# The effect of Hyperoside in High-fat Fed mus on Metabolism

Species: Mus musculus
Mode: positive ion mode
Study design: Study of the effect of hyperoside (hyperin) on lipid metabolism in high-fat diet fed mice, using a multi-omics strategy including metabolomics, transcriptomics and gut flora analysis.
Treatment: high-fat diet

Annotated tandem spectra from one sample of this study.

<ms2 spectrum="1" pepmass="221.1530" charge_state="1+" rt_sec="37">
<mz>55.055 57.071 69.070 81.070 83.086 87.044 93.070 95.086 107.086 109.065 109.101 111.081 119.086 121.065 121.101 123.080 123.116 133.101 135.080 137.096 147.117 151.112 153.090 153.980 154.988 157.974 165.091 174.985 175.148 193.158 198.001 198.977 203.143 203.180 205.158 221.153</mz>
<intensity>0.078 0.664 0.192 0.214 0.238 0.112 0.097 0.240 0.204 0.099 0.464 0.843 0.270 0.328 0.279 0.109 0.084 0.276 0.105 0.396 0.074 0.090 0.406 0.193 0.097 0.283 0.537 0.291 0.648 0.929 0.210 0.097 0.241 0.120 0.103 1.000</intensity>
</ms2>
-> Ion formula C14H21O2+; adduct and structure open.
Assigned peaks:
55.055: C4H7+
57.071: C4H9+
69.070: C5H9+
81.070: C6H9+
83.086: C6H11+
87.044: C4H7O2+
93.070: C7H9+
95.086: C7H11+
107.086: C8H11+
109.065: C7H9O+
109.101: C8H13+
111.081: C7H11O+
119.086: C9H11+
121.065: C8H9O+
121.101: C9H13+
123.080: C8H11O+ (C6H10O lost)
123.116: C9H15+ (C5H6O2 lost)
133.101: C10H13+ (C4H8O2 lost)
135.080: C9H11O+ (C5H10O lost)
137.096: C9H13O+ (C5H8O lost)
147.117: C11H15+ (C3H6O2 lost)
151.112: C10H15O+ (C4H6O lost)
153.090: C9H13O2+ (C5H8 lost)
165.091: C10H13O2+ (C4H8 lost)
175.148: C13H19+ (CH2O2 lost)
193.158: C13H21O+ (CO lost)
203.143: C14H19O+ (H2O lost)
221.153: precursor

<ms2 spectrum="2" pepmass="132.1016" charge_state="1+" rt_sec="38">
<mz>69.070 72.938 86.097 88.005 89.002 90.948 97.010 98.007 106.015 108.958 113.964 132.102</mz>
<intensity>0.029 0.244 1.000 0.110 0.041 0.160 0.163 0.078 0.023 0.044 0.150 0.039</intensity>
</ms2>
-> Likely formula C6H13NO2 ([M+H]+, ion C6H14NO2+). Class: Carboxylic acids and derivatives.
Assigned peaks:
86.097: C5H12N+ (CH2O2 lost)
132.102: precursor
Structure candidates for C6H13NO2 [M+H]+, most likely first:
Leucine, CC(C)CC(N)C(=O)O, p=0.44
Isoleucine, CCC(C)C(N)C(=O)O, p=0.06
none of these, p=0.50

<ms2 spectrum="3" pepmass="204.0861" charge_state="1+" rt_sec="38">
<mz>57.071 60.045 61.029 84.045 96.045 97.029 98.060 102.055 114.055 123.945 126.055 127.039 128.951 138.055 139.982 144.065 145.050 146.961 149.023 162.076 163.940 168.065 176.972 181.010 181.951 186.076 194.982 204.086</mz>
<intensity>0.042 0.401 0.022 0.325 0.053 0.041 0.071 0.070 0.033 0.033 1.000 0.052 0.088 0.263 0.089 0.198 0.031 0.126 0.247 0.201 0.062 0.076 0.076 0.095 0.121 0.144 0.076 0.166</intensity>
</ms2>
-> Ion formula C8H14NO5+; adduct and structure open. Class: Organooxygen compounds.
Assigned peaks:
57.071: C4H9+
60.045: C2H6NO+
84.045: C4H6NO+
96.045: C5H6NO+
97.029: C5H5O2+
98.060: C5H8NO+
102.055: C4H8NO2+
126.055: C6H8NO2+ (C2H6O3 lost)
127.039: C6H7O3+ (C2H7NO2 lost)
138.055: C7H8NO2+ (CH6O3 lost)
144.065: C6H10NO3+ (C2H4O2 lost)
162.076: C6H12NO4+ (C2H2O lost)
168.065: C8H10NO3+ (2 H2O lost)
186.076: C8H12NO4+ (H2O lost)
204.086: precursor

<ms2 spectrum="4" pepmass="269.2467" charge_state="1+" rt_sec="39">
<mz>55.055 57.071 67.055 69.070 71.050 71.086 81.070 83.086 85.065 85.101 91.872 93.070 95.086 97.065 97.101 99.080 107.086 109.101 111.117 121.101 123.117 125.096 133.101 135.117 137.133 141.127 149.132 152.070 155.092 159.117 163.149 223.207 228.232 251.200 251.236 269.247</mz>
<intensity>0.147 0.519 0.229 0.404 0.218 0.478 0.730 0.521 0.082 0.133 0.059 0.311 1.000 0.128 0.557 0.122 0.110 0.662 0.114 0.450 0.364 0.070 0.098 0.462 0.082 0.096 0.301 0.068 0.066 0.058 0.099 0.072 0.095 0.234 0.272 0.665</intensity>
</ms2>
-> Ion formula C17H33O2+; adduct and structure open.
Assigned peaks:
55.055: C4H7+
57.071: C4H9+
67.055: C5H7+
69.070: C5H9+
71.050: C4H7O+
71.086: C5H11+
81.070: C6H9+
83.086: C6H11+
85.065: C5H9O+
85.101: C6H13+
93.070: C7H9+
95.086: C7H11+
97.065: C6H9O+
97.101: C7H13+
99.080: C6H11O+
107.086: C8H11+
109.101: C8H13+
111.117: C8H15+
121.101: C9H13+
123.117: C9H15+
125.096: C8H13O+
133.101: C10H13+
135.117: C10H15+
137.133: C10H17+
141.127: C9H17O+
251.236: C17H31O+ (H2O lost)
269.247: precursor

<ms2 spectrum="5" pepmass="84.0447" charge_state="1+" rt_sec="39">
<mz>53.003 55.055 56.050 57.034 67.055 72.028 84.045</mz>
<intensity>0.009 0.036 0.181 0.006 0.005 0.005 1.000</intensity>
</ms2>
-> No annotation.

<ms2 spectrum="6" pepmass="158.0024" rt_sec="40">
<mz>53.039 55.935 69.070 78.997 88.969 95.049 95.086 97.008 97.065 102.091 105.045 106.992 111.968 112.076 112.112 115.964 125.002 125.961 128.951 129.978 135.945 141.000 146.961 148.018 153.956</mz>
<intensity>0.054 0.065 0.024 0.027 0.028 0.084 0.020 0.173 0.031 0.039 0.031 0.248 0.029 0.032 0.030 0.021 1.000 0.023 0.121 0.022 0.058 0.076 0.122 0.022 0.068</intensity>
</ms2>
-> No confident match or formula.

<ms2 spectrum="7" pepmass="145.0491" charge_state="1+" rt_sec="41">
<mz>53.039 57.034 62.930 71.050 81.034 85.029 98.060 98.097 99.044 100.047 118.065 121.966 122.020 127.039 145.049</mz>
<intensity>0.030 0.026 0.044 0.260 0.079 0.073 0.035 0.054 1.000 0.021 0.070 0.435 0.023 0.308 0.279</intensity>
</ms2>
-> Ion formula C6H9O4+; adduct and structure open.
Assigned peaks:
71.050: C4H7O+ (C2H2O3 lost)
81.034: C5H5O+ (CH2O2 + H2O lost)
85.029: C4H5O2+ (C2H4O2 lost)
99.044: C5H7O2+ (CH2O2 lost)
127.039: C6H7O3+ (H2O lost)
145.049: precursor

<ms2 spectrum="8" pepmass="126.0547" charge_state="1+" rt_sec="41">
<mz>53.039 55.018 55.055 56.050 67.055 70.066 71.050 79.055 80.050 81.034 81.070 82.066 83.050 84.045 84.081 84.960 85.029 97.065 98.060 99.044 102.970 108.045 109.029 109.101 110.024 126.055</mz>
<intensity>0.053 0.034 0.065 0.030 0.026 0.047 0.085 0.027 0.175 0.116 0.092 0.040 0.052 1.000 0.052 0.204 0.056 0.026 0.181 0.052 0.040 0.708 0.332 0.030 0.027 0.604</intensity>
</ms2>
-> Ion formula C6H8NO2+; adduct and structure open. May be an in-source fragment of 3.
Assigned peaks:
53.039: C4H5+ (C2H3NO2 lost)
55.055: C4H7+ (C2HNO2 lost)
70.066: C4H8N+ (C2O2 lost)
71.050: C4H7O+ (C2HNO lost)
80.050: C5H6N+ (CH2O2 lost)
81.034: C5H5O+ (CH3NO lost)
82.066: C5H8N+ (CO2 lost)
83.050: C5H7O+ (HNCO lost)
84.045: C4H6NO+ (C2H2O lost)
85.029: C4H5O2+ (C2H3N lost)
98.060: C5H8NO+ (CO lost)
99.044: C5H7O2+ (HCN lost)
108.045: C6H6NO+ (H2O lost)
109.029: C6H5O2+ (NH3 lost)
126.055: precursor

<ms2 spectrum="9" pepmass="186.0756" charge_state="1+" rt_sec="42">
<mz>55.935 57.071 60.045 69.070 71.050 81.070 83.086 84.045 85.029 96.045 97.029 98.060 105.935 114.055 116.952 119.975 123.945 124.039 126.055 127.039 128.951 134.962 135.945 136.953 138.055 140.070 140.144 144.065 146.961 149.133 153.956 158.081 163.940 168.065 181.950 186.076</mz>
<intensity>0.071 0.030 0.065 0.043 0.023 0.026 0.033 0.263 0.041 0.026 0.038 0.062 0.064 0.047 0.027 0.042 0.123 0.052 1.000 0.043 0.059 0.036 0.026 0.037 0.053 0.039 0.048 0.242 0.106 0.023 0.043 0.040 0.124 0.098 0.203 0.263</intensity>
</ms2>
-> Ion formula C8H12NO4+; adduct and structure open.
Assigned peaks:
60.045: C2H6NO+
69.070: C5H9+
84.045: C4H6NO+
85.029: C4H5O2+
98.060: C5H8NO+ (C3H4O3 lost)
114.055: C5H8NO2+ (C3H4O2 lost)
124.039: C6H6NO2+ (C2H6O2 lost)
126.055: C6H8NO2+ (C2H4O2 lost)
127.039: C6H7O3+ (C2H5NO lost)
138.055: C7H8NO2+ (CH4O2 lost)
144.065: C6H10NO3+ (C2H2O lost)
158.081: C7H12NO3+ (CO lost)
168.065: C8H10NO3+ (H2O lost)
186.076: precursor
Structure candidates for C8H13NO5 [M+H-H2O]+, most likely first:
CC(=O)NC1C2OCC(O2)C(O)C1O, p=0.16
none of these, p=0.84

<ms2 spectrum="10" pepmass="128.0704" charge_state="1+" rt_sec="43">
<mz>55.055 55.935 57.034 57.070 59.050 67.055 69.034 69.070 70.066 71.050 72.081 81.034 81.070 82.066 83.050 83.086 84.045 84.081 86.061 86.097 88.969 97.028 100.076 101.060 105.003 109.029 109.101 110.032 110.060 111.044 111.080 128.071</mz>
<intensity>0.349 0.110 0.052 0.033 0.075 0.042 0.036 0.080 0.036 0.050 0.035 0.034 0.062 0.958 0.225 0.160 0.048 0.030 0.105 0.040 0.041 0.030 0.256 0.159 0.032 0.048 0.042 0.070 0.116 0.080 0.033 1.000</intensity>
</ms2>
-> Ion formula C6H10NO2+; adduct and structure open.
Assigned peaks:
55.055: C4H7+ (C2H3NO2 lost)
57.034: C3H5O+ (C3H5NO lost)
59.050: C3H7O+ (C3H3NO lost)
67.055: C5H7+ (CH3NO2 lost)
69.070: C5H9+ (CHNO2 lost)
71.050: C4H7O+ (C2H3NO lost)
82.066: C5H8N+ (CH2O2 lost)
83.050: C5H7O+ (CH3NO lost)
84.045: C4H6NO+ (C2H4O lost)
86.061: C4H8NO+ (C2H2O lost)
100.076: C5H10NO+ (CO lost)
101.060: C5H9O2+ (HCN lost)
110.060: C6H8NO+ (H2O lost)
111.044: C6H7O2+ (NH3 lost)
128.071: precursor

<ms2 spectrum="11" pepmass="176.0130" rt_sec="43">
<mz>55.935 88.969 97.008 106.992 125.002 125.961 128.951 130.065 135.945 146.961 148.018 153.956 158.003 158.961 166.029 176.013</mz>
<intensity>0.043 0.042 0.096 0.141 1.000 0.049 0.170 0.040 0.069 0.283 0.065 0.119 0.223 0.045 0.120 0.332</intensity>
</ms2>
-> Unassigned.

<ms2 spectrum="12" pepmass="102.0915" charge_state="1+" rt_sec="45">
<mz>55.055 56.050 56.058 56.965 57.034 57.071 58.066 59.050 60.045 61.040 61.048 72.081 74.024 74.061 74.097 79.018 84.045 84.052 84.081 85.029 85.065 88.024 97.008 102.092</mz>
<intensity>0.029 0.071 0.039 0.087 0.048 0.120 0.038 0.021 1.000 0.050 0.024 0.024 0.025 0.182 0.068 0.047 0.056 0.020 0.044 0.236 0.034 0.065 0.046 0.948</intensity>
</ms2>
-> Ion formula C5H12NO+; adduct and structure open.
Assigned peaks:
56.050: C3H6N+ (C2H6O lost)
57.034: C3H5O+ (C2H7N lost)
57.071: C4H9+ (CH3NO lost)
60.045: C2H6NO+ (C3H6 lost)
74.061: C3H8NO+ (C2H4 lost)
74.097: C4H12N+ (CO lost)
84.081: C5H10N+ (H2O lost)
102.092: precursor

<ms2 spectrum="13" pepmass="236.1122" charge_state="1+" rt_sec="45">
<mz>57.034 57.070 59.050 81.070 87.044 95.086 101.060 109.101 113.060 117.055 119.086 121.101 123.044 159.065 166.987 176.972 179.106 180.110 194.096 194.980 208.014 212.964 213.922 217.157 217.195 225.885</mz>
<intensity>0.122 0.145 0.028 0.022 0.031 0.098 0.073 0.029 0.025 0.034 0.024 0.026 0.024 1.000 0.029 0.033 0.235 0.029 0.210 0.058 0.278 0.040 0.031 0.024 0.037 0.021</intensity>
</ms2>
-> Ion formula C9H18NO6+; adduct and structure open.
Assigned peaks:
57.034: C3H5O+
57.070: C4H9+
95.086: C7H11+
101.060: C5H9O2+
159.065: C7H11O4+ (C2H7NO2 lost)
Structure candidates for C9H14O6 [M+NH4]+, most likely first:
triacetin, CC(=O)OCC(COC(C)=O)OC(C)=O, p=0.36
none of these, p=0.64

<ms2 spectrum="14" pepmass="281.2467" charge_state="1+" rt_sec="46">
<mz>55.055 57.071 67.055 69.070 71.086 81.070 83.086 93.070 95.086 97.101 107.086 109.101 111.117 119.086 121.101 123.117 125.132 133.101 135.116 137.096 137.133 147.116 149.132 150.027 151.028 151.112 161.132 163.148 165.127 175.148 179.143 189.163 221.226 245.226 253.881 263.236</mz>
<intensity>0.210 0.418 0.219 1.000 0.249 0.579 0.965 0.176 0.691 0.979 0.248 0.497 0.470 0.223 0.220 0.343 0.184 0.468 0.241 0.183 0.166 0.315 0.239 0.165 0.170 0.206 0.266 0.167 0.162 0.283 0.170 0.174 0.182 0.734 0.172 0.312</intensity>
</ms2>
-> Ion formula C18H33O2+; adduct and structure open. Class: Fatty Acyls.
Assigned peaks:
55.055: C4H7+
57.071: C4H9+
67.055: C5H7+
69.070: C5H9+
71.086: C5H11+
81.070: C6H9+
83.086: C6H11+
93.070: C7H9+
95.086: C7H11+
97.101: C7H13+
107.086: C8H11+
109.101: C8H13+
111.117: C8H15+
119.086: C9H11+
121.101: C9H13+
123.117: C9H15+
125.132: C9H17+
133.101: C10H13+
135.116: C10H15+
137.096: C9H13O+
137.133: C10H17+
147.116: C11H15+
149.132: C11H17+
151.112: C10H15O+
163.148: C12H19+
165.127: C11H17O+
179.143: C12H19O+
221.226: C16H29+ (C2H4O2 lost)
245.226: C18H29+ (2 H2O lost)
263.236: C18H31O+ (H2O lost)

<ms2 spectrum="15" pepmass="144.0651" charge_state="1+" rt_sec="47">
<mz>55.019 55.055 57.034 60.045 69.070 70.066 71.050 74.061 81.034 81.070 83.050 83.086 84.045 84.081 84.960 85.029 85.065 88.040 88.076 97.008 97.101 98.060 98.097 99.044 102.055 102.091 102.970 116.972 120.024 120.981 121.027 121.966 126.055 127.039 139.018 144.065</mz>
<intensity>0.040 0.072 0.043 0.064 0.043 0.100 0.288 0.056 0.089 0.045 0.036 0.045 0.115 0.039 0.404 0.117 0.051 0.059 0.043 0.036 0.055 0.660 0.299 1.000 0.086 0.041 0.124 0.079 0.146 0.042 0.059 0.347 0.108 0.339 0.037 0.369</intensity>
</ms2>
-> Ion formula C6H10NO3+; adduct and structure open.
Assigned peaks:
55.019: C3H3O+ (C3H7NO2 lost)
55.055: C4H7+ (C2H3NO3 lost)
57.034: C3H5O+ (C3H5NO2 lost)
60.045: C2H6NO+ (C4H4O2 lost)
69.070: C5H9+ (CHNO3 lost)
70.066: C4H8N+ (C2H2O3 lost)
71.050: C4H7O+ (C2H3NO2 lost)
74.061: C3H8NO+ (C3H2O2 lost)
81.034: C5H5O+ (CH5NO2 lost)
84.045: C4H6NO+ (C2H4O2 lost)
85.029: C4H5O2+ (C2H5NO lost)
85.065: C5H9O+ (CHNO2 lost)
88.040: C3H6NO2+ (C3H4O lost)
88.076: C4H10NO+ (C2O2 lost)
98.060: C5H8NO+ (CH2O2 lost)
99.044: C5H7O2+ (CH3NO lost)
102.055: C4H8NO2+ (C2H2O lost)
126.055: C6H8NO2+ (H2O lost)
127.039: C6H7O3+ (NH3 lost)
144.065: precursor

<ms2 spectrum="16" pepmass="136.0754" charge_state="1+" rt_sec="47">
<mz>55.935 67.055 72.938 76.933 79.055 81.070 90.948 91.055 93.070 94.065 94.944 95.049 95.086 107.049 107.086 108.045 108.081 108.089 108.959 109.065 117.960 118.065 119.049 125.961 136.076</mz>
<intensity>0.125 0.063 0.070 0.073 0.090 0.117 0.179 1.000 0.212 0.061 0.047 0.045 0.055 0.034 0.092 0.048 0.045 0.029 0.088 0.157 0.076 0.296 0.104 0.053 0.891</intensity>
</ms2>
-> Ion formula C8H10NO+; adduct and structure open.
Assigned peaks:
67.055: C5H7+ (C3H3NO lost)
79.055: C6H7+ (C2H3NO lost)
81.070: C6H9+ (C2HNO lost)
91.055: C7H7+ (CH3NO lost)
93.070: C7H9+ (HNCO lost)
94.065: C6H8N+ (C2H2O lost)
95.049: C6H7O+ (C2H3N lost)
108.045: C6H6NO+ (C2H4 lost)
108.081: C7H10N+ (CO lost)
109.065: C7H9O+ (HCN lost)
118.065: C8H8N+ (H2O lost)
119.049: C8H7O+ (NH3 lost)
136.076: precursor

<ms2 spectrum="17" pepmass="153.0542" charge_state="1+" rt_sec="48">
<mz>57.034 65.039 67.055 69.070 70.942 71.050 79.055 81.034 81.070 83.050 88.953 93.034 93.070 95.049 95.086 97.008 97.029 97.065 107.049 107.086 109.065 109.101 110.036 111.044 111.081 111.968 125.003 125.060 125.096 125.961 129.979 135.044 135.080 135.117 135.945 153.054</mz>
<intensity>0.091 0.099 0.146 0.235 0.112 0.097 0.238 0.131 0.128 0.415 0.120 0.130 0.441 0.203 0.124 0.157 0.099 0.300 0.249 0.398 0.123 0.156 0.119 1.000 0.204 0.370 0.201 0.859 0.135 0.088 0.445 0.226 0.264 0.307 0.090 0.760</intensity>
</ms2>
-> Likely formula C8H8O3 ([M+H]+, ion C8H9O3+). Class: Phenols.
Assigned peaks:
57.034: C3H5O+ (C5H4O2 lost)
65.039: C5H5+ (C3H4O3 lost)
67.055: C5H7+ (C3H2O3 lost)
69.070: C5H9+ (C3O3 lost)
71.050: C4H7O+ (C4H2O2 lost)
79.055: C6H7+ (C2H2O3 lost)
81.034: C5H5O+ (C3H4O2 lost)
81.070: C6H9+ (C2O3 lost)
83.050: C5H7O+ (C3H2O2 lost)
93.034: C6H5O+ (C2H4O2 lost)
95.049: C6H7O+ (C2H2O2 lost)
97.029: C5H5O2+ (C3H4O lost)
97.065: C6H9O+ (C2O2 lost)
107.049: C7H7O+ (CH2O2 lost)
109.065: C7H9O+ (CO2 lost)
110.036: C6H6O2+•
111.044: C6H7O2+ (C2H2O lost)
125.060: C7H9O2+ (CO lost)
135.044: C8H7O2+ (H2O lost)
153.054: precursor
Structure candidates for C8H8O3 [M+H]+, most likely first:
Vanillin, COc1cc(C=O)ccc1O, p=0.15
Ortho-Vanillin, COc1cccc(C=O)c1O, p=0.09
none of these, p=0.76

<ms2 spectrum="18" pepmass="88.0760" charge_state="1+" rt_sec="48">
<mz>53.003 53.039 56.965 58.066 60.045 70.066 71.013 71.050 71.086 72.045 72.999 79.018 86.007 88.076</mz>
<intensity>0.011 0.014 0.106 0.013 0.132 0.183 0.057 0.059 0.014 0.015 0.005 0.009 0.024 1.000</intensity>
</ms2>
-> Likely formula C4H9NO ([M+H]+, ion C4H10NO+).
Assigned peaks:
53.039: C4H5+ (H2O + NH3 lost)
58.066: C3H8N+ (CH2O lost)
60.045: C2H6NO+ (C2H4 lost)
70.066: C4H8N+ (H2O lost)
71.050: C4H7O+ (NH3 lost)
72.045: C3H6NO+ (CH4 lost)
88.076: precursor
Structure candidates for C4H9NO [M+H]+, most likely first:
N-ethylacetamide, CCNC(C)=O, p=0.43
3-methylazetidin-2-ol, CC1CNC1O, p=0.06
1-methylazetidin-2-ol, CN1CCC1O, p=0.06
2-methylazetidin-2-ol, CC1(O)CCN1, p=0.04
none of these, p=0.41
